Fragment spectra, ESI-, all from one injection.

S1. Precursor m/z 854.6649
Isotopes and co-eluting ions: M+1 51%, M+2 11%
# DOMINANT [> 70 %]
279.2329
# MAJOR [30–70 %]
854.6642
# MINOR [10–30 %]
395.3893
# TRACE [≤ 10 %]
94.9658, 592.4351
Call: Lipid: PE 18:2_26:0 (C49H94NO8P, [M-H]-). Observed at 25.1 min. Collision energy 21.5.
Peak assignments: 854.6642 C49H93NO8P- precursor; 592.4351 C31H63NO7P-; 395.3893 C26H51O2-; 279.2329 C18H31O2-

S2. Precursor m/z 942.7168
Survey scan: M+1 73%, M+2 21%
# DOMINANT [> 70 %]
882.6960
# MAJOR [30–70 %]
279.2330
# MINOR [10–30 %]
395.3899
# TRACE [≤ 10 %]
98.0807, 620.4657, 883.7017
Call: Fragments are those of a phosphatidylcholine. Mass fits PC 18:2_26:0, C52H100NO8P, as [M+HCOO]-. Observed at 24.9 min. Collision energy 21.5.
Peak assignments: 882.6960 C51H97NO8P- (C2H4O2 lost); 620.4657 C33H67NO7P-; 395.3899 C26H51O2-; 279.2330 C18H31O2-

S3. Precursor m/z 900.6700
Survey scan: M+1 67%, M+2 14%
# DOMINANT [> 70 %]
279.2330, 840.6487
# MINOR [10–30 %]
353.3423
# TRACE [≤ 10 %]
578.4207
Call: PC 18:2_23:0, C49H94NO8P, [M+HCOO]-; phosphatidylcholine by its class-specific fragments. Chain lengths come from the fragments; sn-positions and double-bond positions are open. Observed at 22.0 min. Collision energy 21.5.
Peak assignments: 840.6487 C48H91NO8P- (C2H4O2 lost); 578.4207 C30H61NO7P-; 353.3423 C23H45O2-; 279.2330 C18H31O2-

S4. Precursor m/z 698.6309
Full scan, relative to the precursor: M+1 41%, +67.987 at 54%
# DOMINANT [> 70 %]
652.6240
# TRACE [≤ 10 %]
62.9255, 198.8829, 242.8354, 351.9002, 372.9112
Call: The ion is C42H84NO6-. Class: Sphingolipids. Confidence 0.97. Observed at 22.7 min. Collision energy 21.5.
Peak assignments: 652.6240 C41H82NO4- (CH2O2 lost)

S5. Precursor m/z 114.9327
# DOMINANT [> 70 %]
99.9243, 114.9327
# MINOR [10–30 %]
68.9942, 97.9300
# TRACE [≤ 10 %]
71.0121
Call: Unknown. Observed at 22.9 min. Collision energy 21.5.

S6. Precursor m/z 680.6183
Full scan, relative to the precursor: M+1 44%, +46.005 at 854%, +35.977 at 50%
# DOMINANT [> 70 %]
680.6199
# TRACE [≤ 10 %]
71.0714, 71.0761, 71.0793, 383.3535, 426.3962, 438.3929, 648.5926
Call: C42H82NO5-; most likely C42H83NO5 as [M-H]-. No structure assigned. Class: Sphingolipids. Confidence 0.94. Observed at 21.9 min. Collision energy 21.5.
Peak assignments: 680.6199 C42H82NO5- precursor; 648.5926 C41H78NO4- (CH4O lost); 426.3962 C26H52NO3-; 383.3535 C24H47O3-

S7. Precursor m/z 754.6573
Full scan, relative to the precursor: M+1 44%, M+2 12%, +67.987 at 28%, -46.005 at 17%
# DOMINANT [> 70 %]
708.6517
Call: The ion is C45H88NO7-. Confidence 1.00. Observed at 24.1 min. Collision energy 21.5.
Peak assignments: 708.6517 C44H86NO5- (CH2O2 lost)

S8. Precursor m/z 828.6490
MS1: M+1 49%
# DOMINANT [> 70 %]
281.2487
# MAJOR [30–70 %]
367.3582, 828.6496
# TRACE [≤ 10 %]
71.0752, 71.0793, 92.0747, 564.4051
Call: C47H91NO8P-; most likely C47H92NO8P as [M-H]-. No structure assigned. Class: Glycerophospholipids. Confidence 0.98. Observed at 24.8 min. Collision energy 21.5.
Peak assignments: 828.6496 C47H91NO8P- precursor; 367.3582 C24H47O2-; 281.2487 C18H33O2-

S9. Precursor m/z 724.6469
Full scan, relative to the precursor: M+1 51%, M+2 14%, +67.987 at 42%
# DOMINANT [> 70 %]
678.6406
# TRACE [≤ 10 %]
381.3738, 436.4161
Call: The ion is C44H86NO6-. Class: Sphingolipids. Confidence 1.00. Observed at 23.9 min. Collision energy 21.5.
Peak assignments: 678.6406 C43H84NO4- (CH2O2 lost); 436.4161 C28H54NO2-

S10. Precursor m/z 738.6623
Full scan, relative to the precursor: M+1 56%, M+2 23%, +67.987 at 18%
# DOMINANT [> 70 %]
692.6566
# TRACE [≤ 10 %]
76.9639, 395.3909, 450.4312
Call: The ion is C45H88NO6-. Confidence 1.00. Observed at 24.7 min. Collision energy 21.5.
Peak assignments: 692.6566 C44H86NO4- (CH2O2 lost); 450.4312 C29H56NO2-

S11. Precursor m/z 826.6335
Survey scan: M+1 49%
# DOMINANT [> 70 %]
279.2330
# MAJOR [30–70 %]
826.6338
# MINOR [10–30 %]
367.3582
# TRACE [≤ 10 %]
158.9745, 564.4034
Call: Lipid: PE 18:2_24:0 (C47H90NO8P, [M-H]-). Observed at 23.8 min. Collision energy 21.5.
Peak assignments: 826.6338 C47H89NO8P- precursor; 564.4034 C29H59NO7P-; 367.3582 C24H47O2-; 279.2330 C18H31O2-

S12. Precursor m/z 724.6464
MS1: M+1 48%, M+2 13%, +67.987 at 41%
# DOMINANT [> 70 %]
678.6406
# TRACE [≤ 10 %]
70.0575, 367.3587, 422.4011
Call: The ion is C44H86NO6-. Class: Sphingolipids. Confidence 1.00. Observed at 23.5 min. Collision energy 21.5.
Peak assignments: 678.6406 C43H84NO4- (CH2O2 lost); 422.4011 C27H52NO2-; 367.3587 C24H47O2-

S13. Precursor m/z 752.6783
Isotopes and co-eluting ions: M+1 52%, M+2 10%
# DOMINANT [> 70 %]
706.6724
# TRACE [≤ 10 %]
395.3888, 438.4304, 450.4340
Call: The ion is C46H90NO6-. Class: Sphingolipids. Confidence 1.00. Observed at 25.2 min. Collision energy 21.5.
Peak assignments: 706.6724 C45H88NO4- (CH2O2 lost)

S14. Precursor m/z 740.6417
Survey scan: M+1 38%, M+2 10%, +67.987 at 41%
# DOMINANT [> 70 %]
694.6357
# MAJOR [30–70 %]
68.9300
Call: The ion is C44H86NO7-. Class: Sphingolipids. Confidence 0.93. Observed at 22.7 min. Collision energy 21.5.
Peak assignments: 694.6357 C43H84NO5- (CH2O2 lost)

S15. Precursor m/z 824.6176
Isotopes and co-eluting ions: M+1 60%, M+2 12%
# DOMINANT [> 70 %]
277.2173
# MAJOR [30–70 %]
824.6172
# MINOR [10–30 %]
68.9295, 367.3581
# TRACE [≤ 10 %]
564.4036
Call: phosphatidylethanolamine; PE 18:3_24:0; C47H88NO8P; [M-H]-. Observed at 22.5 min. Collision energy 21.5.
Peak assignments: 824.6172 C47H87NO8P- precursor; 564.4036 C29H59NO7P-; 367.3581 C24H47O2-; 277.2173 C18H29O2-

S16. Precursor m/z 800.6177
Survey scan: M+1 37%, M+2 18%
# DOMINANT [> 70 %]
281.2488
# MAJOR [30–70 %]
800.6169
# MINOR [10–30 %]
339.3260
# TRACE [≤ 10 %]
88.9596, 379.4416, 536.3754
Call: C45H87NO8P-; most likely C45H88NO8P as [M-H]-. No structure assigned. Class: Glycerophospholipids. Confidence 0.99. Observed at 23.1 min. Collision energy 21.5.
Peak assignments: 800.6169 C45H87NO8P- precursor; 339.3260 C22H43O2-; 281.2488 C18H33O2-

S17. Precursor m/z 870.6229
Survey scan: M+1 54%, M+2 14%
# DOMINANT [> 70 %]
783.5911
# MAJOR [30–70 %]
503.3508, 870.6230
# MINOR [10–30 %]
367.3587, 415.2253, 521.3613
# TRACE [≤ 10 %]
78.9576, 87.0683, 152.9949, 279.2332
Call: C48H89NO10P-; most likely C48H90NO10P as [M-H]-. No structure assigned. Class: Glycerophospholipids. Confidence 0.99. Observed at 22.0 min. Collision energy 21.5.
Peak assignments: 870.6230 C48H89NO10P- precursor; 783.5911 C45H84O8P- (C3H5NO2 lost); 521.3613 C27H54O7P-; 503.3508 C27H52O6P-; 415.2253 C21H36O6P-; 367.3587 C24H47O2-; 279.2332 C18H31O2-; 152.9949 C3H6O5P-

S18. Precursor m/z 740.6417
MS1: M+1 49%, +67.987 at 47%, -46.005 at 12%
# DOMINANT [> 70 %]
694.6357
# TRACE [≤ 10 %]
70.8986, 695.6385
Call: The ion is C44H86NO7-. Confidence 0.91. Observed at 23.1 min. Collision energy 21.5.
Peak assignments: 694.6357 C43H84NO5- (CH2O2 lost)

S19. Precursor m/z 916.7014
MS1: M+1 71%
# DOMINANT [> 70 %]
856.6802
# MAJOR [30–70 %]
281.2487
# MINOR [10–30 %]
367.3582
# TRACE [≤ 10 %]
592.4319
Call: PC 18:1_24:0, C50H98NO8P, [M+HCOO]-; phosphatidylcholine by its class-specific fragments. Observed at 24.5 min. Collision energy 21.5.
Peak assignments: 856.6802 C49H95NO8P- (C2H4O2 lost); 367.3582 C24H47O2-; 281.2487 C18H33O2-

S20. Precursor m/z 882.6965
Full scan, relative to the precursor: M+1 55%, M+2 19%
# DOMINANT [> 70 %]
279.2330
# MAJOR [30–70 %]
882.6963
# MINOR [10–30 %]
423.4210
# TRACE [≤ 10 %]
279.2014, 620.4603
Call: [M-H]- of PE 46:2, C51H98NO8P. Confidence 0.91. Observed at 26.2 min. Collision energy 21.5.
Peak assignments: 882.6963 C51H97NO8P- precursor; 423.4210 C28H55O2-; 279.2330 C18H31O2-

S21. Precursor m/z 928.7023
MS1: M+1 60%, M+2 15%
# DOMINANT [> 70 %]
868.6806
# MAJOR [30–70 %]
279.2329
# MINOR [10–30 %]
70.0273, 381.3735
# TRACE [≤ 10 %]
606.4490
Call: Head-group and chain ions give phosphatidylcholine: PC 18:2_25:0, C51H98NO8P, [M+HCOO]-. Double-bond positions are not determined. Observed at 24.1 min. Collision energy 21.5.
Peak assignments: 868.6806 C50H95NO8P- (C2H4O2 lost); 606.4490 C32H65NO7P-; 381.3735 C25H49O2-; 279.2329 C18H31O2-

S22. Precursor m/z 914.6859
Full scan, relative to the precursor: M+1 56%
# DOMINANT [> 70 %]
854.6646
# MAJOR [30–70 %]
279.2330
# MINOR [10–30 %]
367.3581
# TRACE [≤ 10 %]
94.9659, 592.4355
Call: PC 18:2_24:0, C50H96NO8P, [M+HCOO]-; phosphatidylcholine by its class-specific fragments. Observed at 23.3 min. Collision energy 21.5.
Peak assignments: 854.6646 C49H93NO8P- (C2H4O2 lost); 592.4355 C31H63NO7P-; 367.3581 C24H47O2-; 279.2330 C18H31O2-

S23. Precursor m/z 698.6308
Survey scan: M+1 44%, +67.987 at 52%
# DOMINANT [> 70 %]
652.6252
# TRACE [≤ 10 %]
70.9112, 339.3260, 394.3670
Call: The ion is C42H84NO6-. Class: Sphingolipids. Confidence 1.00. Observed at 22.3 min. Collision energy 21.5.
Peak assignments: 652.6252 C41H82NO4- (CH2O2 lost)

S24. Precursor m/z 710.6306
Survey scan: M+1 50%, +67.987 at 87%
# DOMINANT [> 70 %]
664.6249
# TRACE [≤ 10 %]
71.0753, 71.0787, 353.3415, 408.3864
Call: The ion is C43H84NO6-. Class: Sphingolipids. Confidence 1.00. Observed at 22.4 min. Collision energy 21.5.
Peak assignments: 664.6249 C42H82NO4- (CH2O2 lost)

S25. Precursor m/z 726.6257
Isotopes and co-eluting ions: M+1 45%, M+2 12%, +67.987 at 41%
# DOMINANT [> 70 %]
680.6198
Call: The ion is C43H84NO7-. Class: Sphingolipids. Confidence 1.00. Observed at 22.0 min. Collision energy 21.5.
Peak assignments: 680.6198 C42H82NO5- (CH2O2 lost)

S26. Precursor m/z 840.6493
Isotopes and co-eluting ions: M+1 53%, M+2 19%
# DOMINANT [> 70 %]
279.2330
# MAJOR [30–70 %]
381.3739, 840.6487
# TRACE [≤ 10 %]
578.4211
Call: Lipid: PE 18:2_25:0 (C48H92NO8P, [M-H]-). Observed at 24.5 min. Collision energy 21.5.
Peak assignments: 840.6487 C48H91NO8P- precursor; 381.3739 C25H49O2-; 279.2330 C18H31O2-

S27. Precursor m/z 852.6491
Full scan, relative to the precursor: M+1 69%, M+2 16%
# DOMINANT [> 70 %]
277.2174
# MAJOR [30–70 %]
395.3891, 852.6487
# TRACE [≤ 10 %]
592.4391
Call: C49H91NO8P-; most likely C49H92NO8P as [M-H]-. No structure assigned. Class: Glycerophospholipids. Confidence 1.00. Observed at 24.3 min. Collision energy 21.5.
Peak assignments: 852.6487 C49H91NO8P- precursor; 395.3891 C26H51O2-; 277.2174 C18H29O2-

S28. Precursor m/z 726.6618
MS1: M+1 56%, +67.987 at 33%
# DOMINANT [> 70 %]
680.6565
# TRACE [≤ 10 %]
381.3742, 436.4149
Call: The ion is C44H88NO6-. Class: Sphingolipids. Confidence 1.00. Observed at 24.7 min. Collision energy 21.5.
Peak assignments: 680.6565 C43H86NO4- (CH2O2 lost)

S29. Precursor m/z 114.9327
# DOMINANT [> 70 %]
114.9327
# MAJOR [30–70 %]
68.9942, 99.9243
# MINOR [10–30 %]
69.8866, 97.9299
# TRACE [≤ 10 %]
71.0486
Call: Unknown. Observed at 22.5 min. Collision energy 21.5.

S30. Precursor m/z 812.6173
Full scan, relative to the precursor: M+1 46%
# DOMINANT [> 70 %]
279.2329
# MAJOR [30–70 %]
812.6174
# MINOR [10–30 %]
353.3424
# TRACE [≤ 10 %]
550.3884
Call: [M-H]- of PE 18:2_23:0, C46H88NO8P (rule-based lipid annotation). Observed at 22.8 min. Collision energy 21.5.
Peak assignments: 812.6174 C46H87NO8P- precursor; 550.3884 C28H57NO7P-; 353.3424 C23H45O2-; 279.2329 C18H31O2-

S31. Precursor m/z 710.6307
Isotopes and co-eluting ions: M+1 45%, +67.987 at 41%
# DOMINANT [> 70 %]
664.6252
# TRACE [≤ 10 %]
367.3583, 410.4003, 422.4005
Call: The ion is C43H84NO6-. Class: Sphingolipids. Confidence 1.00. Observed at 22.8 min. Collision energy 21.5.
Peak assignments: 664.6252 C42H82NO4- (CH2O2 lost); 422.4005 C27H52NO2-; 367.3583 C24H47O2-

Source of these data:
Organism: Solanum lycopersicum
MS platform: Thermo Q Exactive Plus Orbitrap
Run details: treatment: control (no waterlogging); strain: Moneymaker; method: C30 reversed phase, negative mode; extract: isopropanol/chloroform/methanol lipid extraction; material: roots
Title: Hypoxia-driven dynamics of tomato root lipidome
